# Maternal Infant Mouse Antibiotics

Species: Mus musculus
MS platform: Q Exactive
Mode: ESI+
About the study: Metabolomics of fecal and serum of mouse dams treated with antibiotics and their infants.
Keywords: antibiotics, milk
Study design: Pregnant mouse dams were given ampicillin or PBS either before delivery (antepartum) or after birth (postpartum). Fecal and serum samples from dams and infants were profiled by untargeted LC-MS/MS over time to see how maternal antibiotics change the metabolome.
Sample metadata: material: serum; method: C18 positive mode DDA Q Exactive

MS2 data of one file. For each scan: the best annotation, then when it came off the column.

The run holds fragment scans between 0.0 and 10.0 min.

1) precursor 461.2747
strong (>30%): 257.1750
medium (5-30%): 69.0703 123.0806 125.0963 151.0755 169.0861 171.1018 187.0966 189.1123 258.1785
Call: Ion C23H41O9+, likely [M+H]+ of C23H40O9; structure open. (p = 0.95). tR 4.1 min.
Peak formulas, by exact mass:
  69.0703 = C5H9+
  123.0806 = C8H11O+
  125.0963 = C8H13O+
  151.0755 = C9H11O2+
  169.0861 = C9H13O3+
  171.1018 = C9H15O3+
  187.0966 = C9H15O4+
  189.1123 = C9H17O4+
  257.1750 = C14H25O4+

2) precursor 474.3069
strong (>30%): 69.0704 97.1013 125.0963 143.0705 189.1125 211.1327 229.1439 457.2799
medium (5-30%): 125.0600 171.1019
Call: The ion is C24H44NO8+. (p = 0.98). tR 5.7 min.
Peak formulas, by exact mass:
  69.0704 = C5H9+
  97.1013 = C7H13+
  125.0600 = C7H9O2+
  125.0963 = C8H13O+
  143.0705 = C7H11O3+
  171.1019 = C9H15O3+
  189.1125 = C9H17O4+
  211.1327 = C12H19O3+
  229.1439 = C12H21O4+
  457.2799 = C24H41O8+ loss of NH3

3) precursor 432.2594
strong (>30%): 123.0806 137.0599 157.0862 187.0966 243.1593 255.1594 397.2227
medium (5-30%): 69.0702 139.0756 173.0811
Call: Ion C21H38NO8+, likely [M+NH4]+ of C21H34O8; structure open. (p = 0.97). tR 4.3 min.
Peak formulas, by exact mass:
  69.0702 = C5H9+
  123.0806 = C8H11O+
  137.0599 = C8H9O2+
  139.0756 = C8H11O2+
  157.0862 = C8H13O3+
  173.0811 = C8H13O4+
  187.0966 = C9H15O4+
  243.1593 = C13H23O4+
  255.1594 = C14H23O4+
  397.2227 = C21H33O7+ loss of H2O + NH3

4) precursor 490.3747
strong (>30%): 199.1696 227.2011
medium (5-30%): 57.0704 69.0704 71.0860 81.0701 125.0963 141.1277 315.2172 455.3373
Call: Ion C26H52NO7+, likely [M+NH4]+ of C26H48O7; structure open. Class: Fatty Acyls. (p = 0.92). tR 6.5 min.
Peak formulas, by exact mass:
  57.0704 = C4H9+
  69.0704 = C5H9+
  71.0860 = C5H11+
  81.0701 = C6H9+
  125.0963 = C8H13O+
  141.1277 = C9H17O+
  199.1696 = C12H23O2+
  227.2011 = C14H27O2+
  315.2172 = C17H31O5+
  455.3373 = C26H47O6+ loss of H2O + NH3

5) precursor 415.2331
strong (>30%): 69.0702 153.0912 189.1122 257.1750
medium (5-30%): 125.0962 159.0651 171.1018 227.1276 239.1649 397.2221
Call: The ion is C21H35O8+. (p = 0.97). tR 3.9 min.
Peak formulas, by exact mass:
  69.0702 = C5H9+
  125.0962 = C8H13O+
  153.0912 = C9H13O2+
  159.0651 = C7H11O4+
  171.1018 = C9H15O3+
  189.1122 = C9H17O4+
  227.1276 = C12H19O4+
  239.1649 = C14H23O3+
  257.1750 = C14H25O4+
  397.2221 = C21H33O7+ loss of H2O

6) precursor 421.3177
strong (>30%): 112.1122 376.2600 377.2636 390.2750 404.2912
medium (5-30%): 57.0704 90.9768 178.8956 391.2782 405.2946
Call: The ion is C23H41N4O3+. (p = 0.90). tR 4.7 min.
Peak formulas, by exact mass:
  57.0704 = C4H9+
  112.1122 = C7H14N+
  376.2600 = C21H34N3O3+ loss of C2H7N
  390.2750 = C22H36N3O3+ loss of CH5N
  404.2912 = C23H38N3O3+ loss of NH3

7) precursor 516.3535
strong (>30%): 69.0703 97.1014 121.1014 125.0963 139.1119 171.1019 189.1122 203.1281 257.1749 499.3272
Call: Tentative composition C27H50NO8+. (p = 0.56). tR 6.4 min.
Peak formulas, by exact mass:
  69.0703 = C5H9+
  97.1014 = C7H13+
  121.1014 = C9H13+
  125.0963 = C8H13O+
  139.1119 = C9H15O+
  171.1019 = C9H15O3+
  189.1122 = C9H17O4+
  203.1281 = C10H19O4+
  257.1749 = C14H25O4+
  499.3272 = C27H47O8+ loss of NH3

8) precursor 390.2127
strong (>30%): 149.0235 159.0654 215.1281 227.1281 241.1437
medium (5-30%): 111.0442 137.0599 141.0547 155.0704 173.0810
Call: Ion C18H32NO8+, likely [M+NH4]+ of C18H28O8; structure open. (p = 0.99). tR 3.7 min.
Peak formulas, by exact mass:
  111.0442 = C6H7O2+
  137.0599 = C8H9O2+
  141.0547 = C7H9O3+
  149.0235 = C8H5O3+
  155.0704 = C8H11O3+
  159.0654 = C7H11O4+
  173.0810 = C8H13O4+
  215.1281 = C11H19O4+
  227.1281 = C12H19O4+
  241.1437 = C13H21O4+

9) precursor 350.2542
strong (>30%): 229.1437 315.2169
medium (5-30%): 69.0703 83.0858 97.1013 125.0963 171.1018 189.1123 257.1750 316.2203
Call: Ion C17H36NO6+, likely [M+NH4]+ of C17H32O6; structure open. Class: Fatty Acyls. (p = 0.99). tR 4.0 min.
Peak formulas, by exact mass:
  69.0703 = C5H9+
  83.0858 = C6H11+
  97.1013 = C7H13+
  125.0963 = C8H13O+
  171.1018 = C9H15O3+
  189.1123 = C9H17O4+
  257.1750 = C14H25O4+ loss of C3H11NO2
  315.2169 = C17H31O5+ loss of H2O + NH3

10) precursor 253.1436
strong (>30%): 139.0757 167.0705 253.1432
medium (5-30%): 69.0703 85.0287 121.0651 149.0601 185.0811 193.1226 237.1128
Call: The ion is C14H21O4+. (p = 0.99). tR 2.8 min.
Peak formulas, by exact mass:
  69.0703 = C5H9+
  85.0287 = C4H5O2+
  121.0651 = C8H9O+
  139.0757 = C8H11O2+
  149.0601 = C9H9O2+
  167.0705 = C9H11O3+ loss of C5H10O
  185.0811 = C9H13O4+ loss of C5H8
  193.1226 = C12H17O2+ loss of C2H4O2
  237.1128 = C13H17O4+ loss of CH4
  253.1432 = C14H21O4+ precursor

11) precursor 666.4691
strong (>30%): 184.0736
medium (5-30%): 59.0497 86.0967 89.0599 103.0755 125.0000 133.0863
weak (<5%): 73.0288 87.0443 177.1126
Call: The ion is C34H69NO9P+. Class: Glycerophospholipids. (p = 0.99). tR 6.0 min.
Peak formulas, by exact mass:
  59.0497 = C3H7O+
  73.0288 = C3H5O2+
  86.0967 = C5H12N+
  87.0443 = C4H7O2+
  103.0755 = C5H11O2+
  125.0000 = C2H6O4P+
  184.0736 = C5H15NO4P+

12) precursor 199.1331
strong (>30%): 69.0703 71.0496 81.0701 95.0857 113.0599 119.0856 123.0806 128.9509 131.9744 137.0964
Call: Ion C11H19O3+, likely [M+H]+ of C11H18O3; structure open. (p = 0.93). tR 3.1 min.
Peak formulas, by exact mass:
  69.0703 = C5H9+
  71.0496 = C4H7O+
  81.0701 = C6H9+
  95.0857 = C7H11+
  113.0599 = C6H9O2+ loss of C5H10O
  119.0856 = C9H11+ loss of C2H8O3
  123.0806 = C8H11O+ loss of C3H8O2
  137.0964 = C9H13O+ loss of C2H6O2

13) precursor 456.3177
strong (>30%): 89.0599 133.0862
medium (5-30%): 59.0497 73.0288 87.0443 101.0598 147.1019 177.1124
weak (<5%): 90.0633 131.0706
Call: Ion C21H46NO9+, likely [M+NH4]+ of C21H42O9; structure open. (p = 0.92). tR 3.6 min.
Peak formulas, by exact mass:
  59.0497 = C3H7O+
  73.0288 = C3H5O2+
  87.0443 = C4H7O2+
  89.0599 = C4H9O2+
  101.0598 = C5H9O2+
  131.0706 = C6H11O3+
  133.0862 = C6H13O3+
  147.1019 = C7H15O3+
  177.1124 = C8H17O4+

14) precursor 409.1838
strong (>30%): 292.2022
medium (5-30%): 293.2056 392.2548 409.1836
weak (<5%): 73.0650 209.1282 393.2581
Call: Ion C19H30NaO8+, likely [M+Na]+ of C19H30O8; structure open. Another ion of the same compound would help confirm this. (p = 0.92). tR 3.9 min.

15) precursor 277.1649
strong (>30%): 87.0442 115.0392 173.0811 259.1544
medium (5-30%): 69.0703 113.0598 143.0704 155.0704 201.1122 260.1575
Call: Ion C13H25O6+, likely [M+H]+ of C13H24O6; structure open. Class: Fatty Acyls. (p = 0.99). tR 3.0 min.
Peak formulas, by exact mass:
  69.0703 = C5H9+
  87.0442 = C4H7O2+
  113.0598 = C6H9O2+
  115.0392 = C5H7O3+
  143.0704 = C7H11O3+
  173.0811 = C8H13O4+
  201.1122 = C10H17O4+ loss of C3H8O2
  259.1544 = C13H23O5+ loss of H2O

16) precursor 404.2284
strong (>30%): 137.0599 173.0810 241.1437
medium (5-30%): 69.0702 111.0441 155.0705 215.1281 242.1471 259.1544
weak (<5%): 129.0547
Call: Ion C19H34NO8+, likely [M+NH4]+ of C19H30O8; structure open. (p = 0.99). tR 3.9 min.
Peak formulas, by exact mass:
  69.0702 = C5H9+
  111.0441 = C6H7O2+
  129.0547 = C6H9O3+
  137.0599 = C8H9O2+
  155.0705 = C8H11O3+
  173.0810 = C8H13O4+
  215.1281 = C11H19O4+
  241.1437 = C13H21O4+
  259.1544 = C13H23O5+
Possible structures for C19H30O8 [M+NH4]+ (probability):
  CC1(C)COC(=O)CCCCC(=O)OCCOC(=O)CCCCC(=O)OC1 (0.13)
  not listed (0.87)

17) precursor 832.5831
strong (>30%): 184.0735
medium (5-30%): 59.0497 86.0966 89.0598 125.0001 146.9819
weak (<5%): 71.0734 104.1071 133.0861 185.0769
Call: Ion C48H83NO8P+, likely [M+H]+ of C48H82NO8P; structure open. Class: Glycerophospholipids. (p = 0.95). tR 6.3 min.
Peak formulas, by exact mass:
  59.0497 = C3H7O+
  86.0966 = C5H12N+
  125.0001 = C2H6O4P+
  184.0735 = C5H15NO4P+

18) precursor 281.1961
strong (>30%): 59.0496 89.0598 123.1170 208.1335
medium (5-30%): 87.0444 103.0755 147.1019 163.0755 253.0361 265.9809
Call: Ion C13H29O6+, likely [M+H]+ of C13H28O6; structure open. Class: Organooxygen compounds. (p = 0.93). tR 2.5 min.
Peak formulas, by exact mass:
  59.0496 = C3H7O+
  87.0444 = C4H7O2+
  89.0598 = C4H9O2+
  103.0755 = C5H11O2+
  123.1170 = C9H15+
  147.1019 = C7H15O3+

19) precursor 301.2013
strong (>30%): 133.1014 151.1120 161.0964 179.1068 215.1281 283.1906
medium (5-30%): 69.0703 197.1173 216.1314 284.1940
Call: Ion C16H29O5+, likely [M+H]+ of C16H28O5; structure open. (p = 0.85). tR 3.3 min.
Peak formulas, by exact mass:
  69.0703 = C5H9+
  133.1014 = C10H13+
  151.1120 = C10H15O+
  161.0964 = C11H13O+
  197.1173 = C11H17O3+
  215.1281 = C11H19O4+ loss of C5H10O
  283.1906 = C16H27O4+ loss of H2O

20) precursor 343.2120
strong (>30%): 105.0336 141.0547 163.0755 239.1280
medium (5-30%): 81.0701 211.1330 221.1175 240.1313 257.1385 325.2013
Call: Ion C18H31O6+, likely [M+H]+ of C18H30O6; structure open. (p = 0.92). tR 3.8 min.
Peak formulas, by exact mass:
  81.0701 = C6H9+
  105.0336 = C7H5O+
  141.0547 = C7H9O3+
  163.0755 = C10H11O2+
  211.1330 = C12H19O3+
  239.1280 = C13H19O4+
  257.1385 = C13H21O5+ loss of C5H10O
  325.2013 = C18H29O5+ loss of H2O

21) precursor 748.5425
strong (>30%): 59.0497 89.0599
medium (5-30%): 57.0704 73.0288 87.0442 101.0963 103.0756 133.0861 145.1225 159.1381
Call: Ion C36H78NO14+, likely [M+NH4]+ of C36H74O14; structure open. Class: Organooxygen compounds. (p = 0.92). tR 4.6 min.
Peak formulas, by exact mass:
  57.0704 = C4H9+
  59.0497 = C3H7O+
  73.0288 = C3H5O2+
  87.0442 = C4H7O2+
  89.0599 = C4H9O2+
  101.0963 = C6H13O+
  103.0756 = C5H11O2+
  133.0861 = C6H13O3+
  145.1225 = C8H17O2+
  159.1381 = C9H19O2+

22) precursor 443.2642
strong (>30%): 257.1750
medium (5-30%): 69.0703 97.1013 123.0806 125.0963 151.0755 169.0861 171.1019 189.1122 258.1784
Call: The ion is C23H39O8+. (p = 0.98). tR 4.1 min.
Peak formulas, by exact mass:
  69.0703 = C5H9+
  97.1013 = C7H13+
  123.0806 = C8H11O+
  125.0963 = C8H13O+
  151.0755 = C9H11O2+
  169.0861 = C9H13O3+
  171.1019 = C9H15O3+
  189.1122 = C9H17O4+
  257.1750 = C14H25O4+

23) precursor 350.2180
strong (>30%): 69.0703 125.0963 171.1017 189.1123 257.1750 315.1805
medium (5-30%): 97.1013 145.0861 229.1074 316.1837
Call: Ion C16H32NO7+, likely [M+NH4]+ of C16H28O7; structure open. (p = 1.00). tR 3.8 min.
Peak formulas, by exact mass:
  69.0703 = C5H9+
  97.1013 = C7H13+
  125.0963 = C8H13O+
  145.0861 = C7H13O3+
  171.1017 = C9H15O3+
  189.1123 = C9H17O4+
  257.1750 = C14H25O4+ loss of C2H7NO3
  315.1805 = C16H27O6+ loss of H2O + NH3

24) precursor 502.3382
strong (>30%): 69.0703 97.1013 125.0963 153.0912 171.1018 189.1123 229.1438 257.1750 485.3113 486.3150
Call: Ion C26H48NO8+, likely [M+NH4]+ of C26H44O8; structure open. (p = 0.90). tR 6.1 min.
Peak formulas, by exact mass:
  69.0703 = C5H9+
  97.1013 = C7H13+
  125.0963 = C8H13O+
  153.0912 = C9H13O2+
  171.1018 = C9H15O3+
  189.1123 = C9H17O4+
  229.1438 = C12H21O4+
  257.1750 = C14H25O4+
  485.3113 = C26H45O8+ loss of NH3

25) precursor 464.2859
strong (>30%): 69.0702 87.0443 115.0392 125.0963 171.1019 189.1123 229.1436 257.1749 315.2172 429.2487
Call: Ion C22H42NO9+, likely [M+NH4]+ of C22H38O9; structure open. (p = 0.97). tR 4.4 min.
Peak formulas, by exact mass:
  69.0702 = C5H9+
  87.0443 = C4H7O2+
  115.0392 = C5H7O3+
  125.0963 = C8H13O+
  171.1019 = C9H15O3+
  189.1123 = C9H17O4+
  229.1436 = C12H21O4+
  257.1749 = C14H25O4+
  315.2172 = C17H31O5+
  429.2487 = C22H37O8+ loss of H2O + NH3

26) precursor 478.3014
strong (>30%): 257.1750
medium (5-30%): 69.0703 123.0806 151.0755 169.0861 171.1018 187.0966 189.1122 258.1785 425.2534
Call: Ion C23H44NO9+, likely [M+NH4]+ of C23H40O9; structure open. (p = 0.99). tR 4.1 min.
Peak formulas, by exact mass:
  69.0703 = C5H9+
  123.0806 = C8H11O+
  151.0755 = C9H11O2+
  169.0861 = C9H13O3+
  171.1018 = C9H15O3+
  187.0966 = C9H15O4+
  189.1122 = C9H17O4+
  257.1750 = C14H25O4+
  425.2534 = C23H37O7+ loss of 2 H2O + NH3

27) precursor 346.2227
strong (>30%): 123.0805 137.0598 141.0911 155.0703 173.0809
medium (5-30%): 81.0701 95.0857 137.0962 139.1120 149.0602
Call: The ion is C17H32NO6+. (p = 0.97). tR 4.0 min.
Peak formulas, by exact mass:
  81.0701 = C6H9+
  95.0857 = C7H11+
  123.0805 = C8H11O+
  137.0598 = C8H9O2+
  137.0962 = C9H13O+
  139.1120 = C9H15O+
  141.0911 = C8H13O2+
  149.0602 = C9H9O2+
  155.0703 = C8H11O3+
  173.0809 = C8H13O4+

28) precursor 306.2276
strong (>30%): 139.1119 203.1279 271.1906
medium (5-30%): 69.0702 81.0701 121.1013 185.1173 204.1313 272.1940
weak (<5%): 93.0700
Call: Ion C15H32NO5+, likely [M+NH4]+ of C15H28O5; structure open. (p = 0.99). tR 4.0 min.
Peak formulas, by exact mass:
  69.0702 = C5H9+
  81.0701 = C6H9+
  93.0700 = C7H9+
  121.1013 = C9H13+
  139.1119 = C9H15O+
  203.1279 = C10H19O4+
  271.1906 = C15H27O4+ loss of H2O + NH3
Possible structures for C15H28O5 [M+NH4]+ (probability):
  neopentyl glycol sebacate, CC(C)(CO)COC(=O)CCCCCCCCC(=O)O (0.44)
  not listed (0.56)

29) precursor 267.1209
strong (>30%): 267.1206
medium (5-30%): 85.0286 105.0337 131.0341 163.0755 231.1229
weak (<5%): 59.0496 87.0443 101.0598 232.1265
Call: The ion is C12H20NaO5+. Another ion of the same compound would help confirm this. (p = 0.98). tR 2.6 min.
Peak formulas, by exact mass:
  59.0496 = C3H7O+
  85.0286 = C4H5O2+
  87.0443 = C4H7O2+
  101.0598 = C5H9O2+
  105.0337 = C7H5O+
  131.0341 = C5H7O4+
  163.0755 = C10H11O2+
  231.1229 = C11H19O5+ loss of CHNa
  267.1206 = C12H20NaO5+ precursor

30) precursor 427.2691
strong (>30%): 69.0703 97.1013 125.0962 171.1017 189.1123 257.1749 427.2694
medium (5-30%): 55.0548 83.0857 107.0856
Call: Tentative composition C23H39O7+. (p = 0.51). tR 4.8 min.
Peak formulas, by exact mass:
  55.0548 = C4H7+
  69.0703 = C5H9+
  83.0857 = C6H11+
  97.1013 = C7H13+
  107.0856 = C8H11+
  125.0962 = C8H13O+
  171.1017 = C9H15O3+
  189.1123 = C9H17O4+
  257.1749 = C14H25O4+
  427.2694 = C23H39O7+ precursor

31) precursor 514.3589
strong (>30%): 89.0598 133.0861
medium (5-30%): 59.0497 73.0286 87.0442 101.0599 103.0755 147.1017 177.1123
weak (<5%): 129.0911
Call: Ion C24H52NO10+, likely [M+NH4]+ of C24H48O10; structure open. (p = 0.90). tR 3.8 min.
Peak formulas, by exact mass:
  59.0497 = C3H7O+
  73.0286 = C3H5O2+
  87.0442 = C4H7O2+
  89.0598 = C4H9O2+
  101.0599 = C5H9O2+
  103.0755 = C5H11O2+
  133.0861 = C6H13O3+
  147.1017 = C7H15O3+
  177.1123 = C8H17O4+

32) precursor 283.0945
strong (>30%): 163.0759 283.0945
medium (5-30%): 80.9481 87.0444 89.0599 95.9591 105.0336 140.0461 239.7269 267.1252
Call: The ion is C12H20KO5+. Another ion of the same compound would help confirm this. (p = 0.92). tR 2.8 min.
Peak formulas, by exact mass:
  87.0444 = C4H7O2+
  89.0599 = C4H9O2+
  105.0336 = C7H5O+
  140.0461 = C7H8O3+•
  163.0759 = C10H11O2+
  283.0945 = C12H20KO5+ precursor

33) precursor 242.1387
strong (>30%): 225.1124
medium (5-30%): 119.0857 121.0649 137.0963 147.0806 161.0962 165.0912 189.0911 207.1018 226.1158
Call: The ion is C12H20NO4+. (p = 0.99). tR 2.7 min.
Peak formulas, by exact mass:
  119.0857 = C9H11+
  121.0649 = C8H9O+
  137.0963 = C9H13O+
  147.0806 = C10H11O+ loss of C2H9NO3
  161.0962 = C11H13O+ loss of CH7NO3
  165.0912 = C10H13O2+ loss of C2H7NO2
  189.0911 = C12H13O2+ loss of 2 H2O + NH3
  207.1018 = C12H15O3+ loss of H2O + NH3
  225.1124 = C12H17O4+ loss of NH3

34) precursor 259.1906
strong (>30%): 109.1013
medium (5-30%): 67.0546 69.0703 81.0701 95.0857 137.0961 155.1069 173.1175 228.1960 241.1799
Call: Ion C14H27O4+, likely [M+H]+ of C14H26O4; structure open. (p = 0.95). tR 4.0 min.
Peak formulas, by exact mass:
  67.0546 = C5H7+
  69.0703 = C5H9+
  81.0701 = C6H9+
  95.0857 = C7H11+
  109.1013 = C8H13+
  137.0961 = C9H13O+
  155.1069 = C9H15O2+
  173.1175 = C9H17O3+ loss of C5H10O
  241.1799 = C14H25O3+ loss of H2O
